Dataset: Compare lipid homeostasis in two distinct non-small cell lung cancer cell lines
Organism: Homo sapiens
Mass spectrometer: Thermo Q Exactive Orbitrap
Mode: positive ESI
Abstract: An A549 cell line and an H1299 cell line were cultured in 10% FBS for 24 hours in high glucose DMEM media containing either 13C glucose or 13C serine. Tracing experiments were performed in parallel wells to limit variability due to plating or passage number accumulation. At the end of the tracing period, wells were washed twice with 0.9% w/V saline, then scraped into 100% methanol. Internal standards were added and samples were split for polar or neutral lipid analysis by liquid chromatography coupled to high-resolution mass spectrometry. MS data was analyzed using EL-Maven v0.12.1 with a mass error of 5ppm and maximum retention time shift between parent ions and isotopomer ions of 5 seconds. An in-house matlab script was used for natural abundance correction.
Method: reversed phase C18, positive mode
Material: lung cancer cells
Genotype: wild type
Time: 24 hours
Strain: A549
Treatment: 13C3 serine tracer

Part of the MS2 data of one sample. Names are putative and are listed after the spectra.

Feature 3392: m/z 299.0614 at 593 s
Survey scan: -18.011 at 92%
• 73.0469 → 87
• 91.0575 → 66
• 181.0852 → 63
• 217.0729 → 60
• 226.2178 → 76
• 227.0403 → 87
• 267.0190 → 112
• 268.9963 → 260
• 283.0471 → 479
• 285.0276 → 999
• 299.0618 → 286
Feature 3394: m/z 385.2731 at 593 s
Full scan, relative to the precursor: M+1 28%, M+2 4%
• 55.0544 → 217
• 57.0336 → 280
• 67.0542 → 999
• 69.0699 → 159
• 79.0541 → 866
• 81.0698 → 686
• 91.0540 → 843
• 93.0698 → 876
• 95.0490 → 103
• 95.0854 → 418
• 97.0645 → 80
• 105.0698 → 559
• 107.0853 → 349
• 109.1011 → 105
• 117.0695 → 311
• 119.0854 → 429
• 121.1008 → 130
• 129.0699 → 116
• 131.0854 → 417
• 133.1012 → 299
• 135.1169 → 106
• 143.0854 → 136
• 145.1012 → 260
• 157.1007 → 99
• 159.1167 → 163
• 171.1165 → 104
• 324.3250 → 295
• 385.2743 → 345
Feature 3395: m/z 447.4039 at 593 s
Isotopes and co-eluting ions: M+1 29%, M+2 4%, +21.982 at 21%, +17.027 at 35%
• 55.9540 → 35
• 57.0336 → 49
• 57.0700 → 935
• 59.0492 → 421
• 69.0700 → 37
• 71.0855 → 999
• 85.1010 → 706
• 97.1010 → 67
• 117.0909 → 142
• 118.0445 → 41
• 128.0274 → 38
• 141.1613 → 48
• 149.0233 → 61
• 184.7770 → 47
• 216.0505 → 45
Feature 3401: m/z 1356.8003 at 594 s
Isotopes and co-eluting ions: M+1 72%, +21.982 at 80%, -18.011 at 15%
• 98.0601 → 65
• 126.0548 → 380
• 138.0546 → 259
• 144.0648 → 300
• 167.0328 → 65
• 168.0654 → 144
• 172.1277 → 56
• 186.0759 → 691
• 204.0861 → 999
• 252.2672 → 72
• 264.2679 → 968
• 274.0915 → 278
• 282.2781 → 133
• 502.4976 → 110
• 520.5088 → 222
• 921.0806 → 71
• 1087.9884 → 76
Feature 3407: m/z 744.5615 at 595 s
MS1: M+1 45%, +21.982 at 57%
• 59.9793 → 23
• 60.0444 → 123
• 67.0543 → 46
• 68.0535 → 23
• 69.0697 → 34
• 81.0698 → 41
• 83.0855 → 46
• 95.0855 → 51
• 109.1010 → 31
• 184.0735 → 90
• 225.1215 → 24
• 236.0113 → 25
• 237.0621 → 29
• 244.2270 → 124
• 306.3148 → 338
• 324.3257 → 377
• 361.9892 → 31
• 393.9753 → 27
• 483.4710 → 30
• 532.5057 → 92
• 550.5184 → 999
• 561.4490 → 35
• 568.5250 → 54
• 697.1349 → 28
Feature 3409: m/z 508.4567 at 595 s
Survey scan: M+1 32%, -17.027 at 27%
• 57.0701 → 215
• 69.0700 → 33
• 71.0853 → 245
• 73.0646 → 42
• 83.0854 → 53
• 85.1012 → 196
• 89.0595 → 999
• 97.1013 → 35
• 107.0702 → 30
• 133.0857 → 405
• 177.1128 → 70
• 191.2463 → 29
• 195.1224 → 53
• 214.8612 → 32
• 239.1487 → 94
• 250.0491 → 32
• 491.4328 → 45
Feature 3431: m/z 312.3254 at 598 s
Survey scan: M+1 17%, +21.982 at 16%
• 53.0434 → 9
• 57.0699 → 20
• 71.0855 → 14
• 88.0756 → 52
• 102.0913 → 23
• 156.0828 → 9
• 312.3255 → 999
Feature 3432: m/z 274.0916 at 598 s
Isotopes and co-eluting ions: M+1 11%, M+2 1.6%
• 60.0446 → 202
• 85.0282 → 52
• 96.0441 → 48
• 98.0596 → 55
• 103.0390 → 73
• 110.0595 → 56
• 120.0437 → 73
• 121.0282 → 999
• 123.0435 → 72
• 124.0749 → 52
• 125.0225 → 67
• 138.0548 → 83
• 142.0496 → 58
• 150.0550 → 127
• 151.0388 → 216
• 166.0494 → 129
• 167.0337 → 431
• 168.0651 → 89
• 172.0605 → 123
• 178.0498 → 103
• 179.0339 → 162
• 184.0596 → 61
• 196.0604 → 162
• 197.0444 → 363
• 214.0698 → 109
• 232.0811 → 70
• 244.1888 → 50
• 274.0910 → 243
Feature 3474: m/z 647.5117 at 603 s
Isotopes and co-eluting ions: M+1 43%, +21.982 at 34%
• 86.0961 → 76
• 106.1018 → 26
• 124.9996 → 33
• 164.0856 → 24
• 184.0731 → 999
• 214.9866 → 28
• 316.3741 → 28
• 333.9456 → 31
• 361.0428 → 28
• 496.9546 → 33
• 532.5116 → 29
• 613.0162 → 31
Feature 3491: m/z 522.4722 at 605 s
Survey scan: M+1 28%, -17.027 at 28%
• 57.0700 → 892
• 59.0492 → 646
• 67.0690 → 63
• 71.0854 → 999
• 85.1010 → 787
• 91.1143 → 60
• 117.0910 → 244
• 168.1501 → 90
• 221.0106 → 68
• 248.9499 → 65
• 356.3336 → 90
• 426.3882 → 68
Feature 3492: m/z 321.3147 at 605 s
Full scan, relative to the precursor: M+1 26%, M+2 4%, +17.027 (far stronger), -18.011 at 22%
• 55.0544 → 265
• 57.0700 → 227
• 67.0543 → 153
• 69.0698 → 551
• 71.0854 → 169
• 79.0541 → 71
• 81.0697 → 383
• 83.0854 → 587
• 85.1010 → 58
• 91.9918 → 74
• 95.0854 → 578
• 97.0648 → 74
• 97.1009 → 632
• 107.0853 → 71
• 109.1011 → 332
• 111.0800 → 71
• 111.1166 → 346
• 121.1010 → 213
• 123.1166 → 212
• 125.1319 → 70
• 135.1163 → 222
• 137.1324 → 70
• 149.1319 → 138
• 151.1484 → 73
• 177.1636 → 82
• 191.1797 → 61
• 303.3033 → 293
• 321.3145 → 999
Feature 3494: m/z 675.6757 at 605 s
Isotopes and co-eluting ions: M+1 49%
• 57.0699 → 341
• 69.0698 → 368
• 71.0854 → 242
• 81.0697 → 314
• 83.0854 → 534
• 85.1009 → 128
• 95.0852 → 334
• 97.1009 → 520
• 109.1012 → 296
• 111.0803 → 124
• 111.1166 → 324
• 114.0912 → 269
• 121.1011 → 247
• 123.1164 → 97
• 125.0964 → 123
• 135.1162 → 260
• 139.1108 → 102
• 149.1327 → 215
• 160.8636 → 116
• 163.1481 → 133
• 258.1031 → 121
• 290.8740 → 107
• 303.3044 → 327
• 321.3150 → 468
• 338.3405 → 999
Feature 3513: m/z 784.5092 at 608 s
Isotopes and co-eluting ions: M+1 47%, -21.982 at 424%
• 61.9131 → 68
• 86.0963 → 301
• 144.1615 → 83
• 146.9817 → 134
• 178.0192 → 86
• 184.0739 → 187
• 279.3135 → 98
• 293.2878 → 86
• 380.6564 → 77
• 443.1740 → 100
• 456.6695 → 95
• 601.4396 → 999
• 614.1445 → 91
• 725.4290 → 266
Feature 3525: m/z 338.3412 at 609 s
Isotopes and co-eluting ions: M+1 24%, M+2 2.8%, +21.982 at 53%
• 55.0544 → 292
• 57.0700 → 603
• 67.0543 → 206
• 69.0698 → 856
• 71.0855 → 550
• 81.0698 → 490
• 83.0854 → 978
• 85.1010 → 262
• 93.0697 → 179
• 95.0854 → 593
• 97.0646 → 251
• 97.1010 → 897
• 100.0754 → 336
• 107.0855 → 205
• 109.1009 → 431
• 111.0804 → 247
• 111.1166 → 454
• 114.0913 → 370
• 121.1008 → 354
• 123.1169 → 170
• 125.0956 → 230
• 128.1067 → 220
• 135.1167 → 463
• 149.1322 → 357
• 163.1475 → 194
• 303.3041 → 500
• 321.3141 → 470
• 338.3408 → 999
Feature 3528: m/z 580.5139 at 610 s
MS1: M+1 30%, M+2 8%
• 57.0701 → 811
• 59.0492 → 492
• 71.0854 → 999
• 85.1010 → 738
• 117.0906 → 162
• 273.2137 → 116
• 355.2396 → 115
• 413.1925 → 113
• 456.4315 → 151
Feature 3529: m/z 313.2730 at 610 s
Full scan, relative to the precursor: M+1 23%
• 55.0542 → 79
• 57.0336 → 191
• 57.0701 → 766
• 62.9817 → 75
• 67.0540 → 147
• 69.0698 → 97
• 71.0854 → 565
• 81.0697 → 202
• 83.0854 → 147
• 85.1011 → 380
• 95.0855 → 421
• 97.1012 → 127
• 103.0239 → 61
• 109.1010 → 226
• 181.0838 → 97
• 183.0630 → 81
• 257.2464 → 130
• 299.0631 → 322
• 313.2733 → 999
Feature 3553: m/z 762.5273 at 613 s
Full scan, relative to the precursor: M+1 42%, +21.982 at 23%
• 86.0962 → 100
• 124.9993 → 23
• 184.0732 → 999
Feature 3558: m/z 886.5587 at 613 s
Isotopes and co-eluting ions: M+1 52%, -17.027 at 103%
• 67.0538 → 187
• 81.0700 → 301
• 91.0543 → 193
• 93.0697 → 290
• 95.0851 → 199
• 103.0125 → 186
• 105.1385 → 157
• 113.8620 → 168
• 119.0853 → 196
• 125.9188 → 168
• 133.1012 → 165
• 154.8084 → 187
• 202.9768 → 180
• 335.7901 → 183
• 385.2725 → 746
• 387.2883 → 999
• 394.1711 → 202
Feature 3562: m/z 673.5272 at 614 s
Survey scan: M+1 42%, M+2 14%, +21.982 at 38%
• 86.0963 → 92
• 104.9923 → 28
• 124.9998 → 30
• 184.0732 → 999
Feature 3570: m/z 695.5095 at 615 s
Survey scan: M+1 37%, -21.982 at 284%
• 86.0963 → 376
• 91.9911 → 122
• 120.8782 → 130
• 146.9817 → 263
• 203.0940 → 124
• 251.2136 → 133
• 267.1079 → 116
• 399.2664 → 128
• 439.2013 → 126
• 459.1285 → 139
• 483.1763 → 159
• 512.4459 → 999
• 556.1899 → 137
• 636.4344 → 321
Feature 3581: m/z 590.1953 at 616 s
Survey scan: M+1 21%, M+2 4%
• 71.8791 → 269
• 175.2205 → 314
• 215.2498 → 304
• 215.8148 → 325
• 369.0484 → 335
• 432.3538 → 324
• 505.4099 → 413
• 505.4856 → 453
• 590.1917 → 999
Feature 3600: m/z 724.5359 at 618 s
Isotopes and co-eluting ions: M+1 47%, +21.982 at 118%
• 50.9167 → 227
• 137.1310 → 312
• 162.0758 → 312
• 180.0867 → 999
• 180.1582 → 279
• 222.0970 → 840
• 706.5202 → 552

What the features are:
3392 (299.0614): No annotation.
3394 (385.2731): Ion formula C25H37O3+; adduct and structure open.
3395 (447.4039): Likely formula C26H54O5 ([M+H]+, ion C26H55O5+). Likely class: Organooxygen compounds.
Candidates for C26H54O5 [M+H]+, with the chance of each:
- CCCCCCCCCCCCCCOCC(C)OCC(C)OCC(C)OCC(C)O (in silico) (16%)
- 2-[2-[2-(2-octadecoxyethoxy)ethoxy]ethoxy]ethanol, CCCCCCCCCCCCCCCCCCOCCOCCOCCOCCO (5%)
- other (79%)
3401 (1356.8003): Likely formula C65H117N3O26 ([M+H]+, ion C65H118N3O26+). Likely class: Sphingolipids.
Candidates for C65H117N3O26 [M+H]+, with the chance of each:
- GM2 d18:1/16:0, CCCCCCCCCCCCCC=CC(O)C(COC1OC(CO)C(OC2OC(CO)C(OC3OC(CO)C(O)C(O)C3NC(C)=O)C(OC3(C(=O)O)CC(O)C(NC(C)=O)C(C(O)C(O)CO)O3)C2O)C(O)C1O)NC(=O)CCCCCCCCCCCCCCC (48%)
- CCCCCCCCCCCCCC=CC(O)C(COC1OC(CO)C(OC2OC(CO)C(OC3OC(COC4(C(=O)O)CC(O)C(NC(C)=O)C(C(O)C(O)CO)O4)C(O)C(O)C3NC(C)=O)C(O)C2O)C(O)C1O)NC(=O)CCCCCCCCCCCCCCC (5%)
- other (47%)
3407 (744.5615): Likely formula C41H77NO10 ([M+H]+, ion C41H78NO10+). Likely class: Sphingolipids.
Candidates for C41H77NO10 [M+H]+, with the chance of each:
- CCCCCCCCCCCCC(O)C(=O)NC(COC1OC(C(=O)O)C(O)C(O)C1O)C(O)CCCCCCCCCC1CC1CCCCCC (50%)
- other (50%)
3409 (508.4567): Likely formula C28H58O6 ([M+NH4]+, ion C28H62NO6+). Likely class: Organooxygen compounds.
Candidates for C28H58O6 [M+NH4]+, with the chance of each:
- 2-[2-[2-[2-(2-octadecoxyethoxy)ethoxy]ethoxy]ethoxy]ethanol, CCCCCCCCCCCCCCCCCCOCCOCCOCCOCCOCCO (49%)
- other (51%)
3431 (312.3254): Likely formula C20H41NO ([M+H]+, ion C20H42NO+).
Candidates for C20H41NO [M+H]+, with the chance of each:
- 4-hexadecylmorpholine, CCCCCCCCCCCCCCCCN1CCOCC1 (16%)
- Icosanamide, CCCCCCCCCCCCCCCCCCCC(N)=O (7%)
- other (77%)
3432 (274.0916): Ion formula C11H16NO7+; adduct and structure open. Likely class: Organooxygen compounds.
3474 (647.5117): Level 3: SM 30:1;O2 | C35H71N2O6P | [M+H]+. Only the total of carbons and double bonds is known.
3491 (522.4722): Likely formula C29H60O6 ([M+NH4]+, ion C29H64NO6+). Likely class: Organooxygen compounds.
Candidates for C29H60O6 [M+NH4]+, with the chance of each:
- CCCCCCCCCCCCCCOCC(C)OCC(C)OCC(C)OCC(C)OCC(C)O (in silico) (15%)
- other (85%)
3492 (321.3147): Ion formula C22H41O+; adduct and structure open. Likely class: Fatty Acyls. Possibly formed in the source. Possibly an in-source product of 3494.
3494 (675.6757): Ion formula C44H87N2O2+; adduct and structure open. Likely class: Fatty Acyls.
3513 (784.5092): [M+Na]+ of PS 34:1, C40H76NO10P. Another ion of the same compound would help confirm this.
3525 (338.3412): Ion formula C22H44NO+; adduct and structure open. Likely class: Fatty Acyls. Possibly formed in the source.
3528 (580.5139): Likely formula C32H66O7 ([M+NH4]+, ion C32H70NO7+). Likely class: Organooxygen compounds.
Candidates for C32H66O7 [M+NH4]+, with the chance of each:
- CCCCCCCCCCCCCCOCC(C)OCC(C)OCC(C)OCC(C)OCC(C)OCC(C)O (in silico) (20%)
- other (80%)
3529 (313.2730): [M+H-H2O]+ of MG 16:0, C19H38O4.
3553 (762.5273): Likely formula C40H76NO10P ([M+H]+, ion C40H77NO10P+). Likely class: Glycerophospholipids.
3558 (886.5587): Ion formula C50H81NO10P+; adduct and structure open. Likely class: Glycerophospholipids.
3562 (673.5272): Lipid: SM 32:2;O2 (C37H73N2O6P, [M+H]+). Only the total of carbons and double bonds is known.
3570 (695.5095): [M+Na]+ of SM 32:2;O2, C37H73N2O6P.
3581 (590.1953): Unknown.
3600 (724.5359): Likely formula C41H73NO9 ([M+H]+, ion C41H74NO9+). Likely class: Prenol lipids.
Candidates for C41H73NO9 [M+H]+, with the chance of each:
- Bacteriohopanepentol ether, CC(CC(O)C(O)C(O)C(O)COC1C(N)C(O)C(O)C1(O)CO)C1CCC2(C)C1CCC1(C)C2CCC2C3(C)CCCC(C)(C)C3CCC21C (24%)
- other (76%)
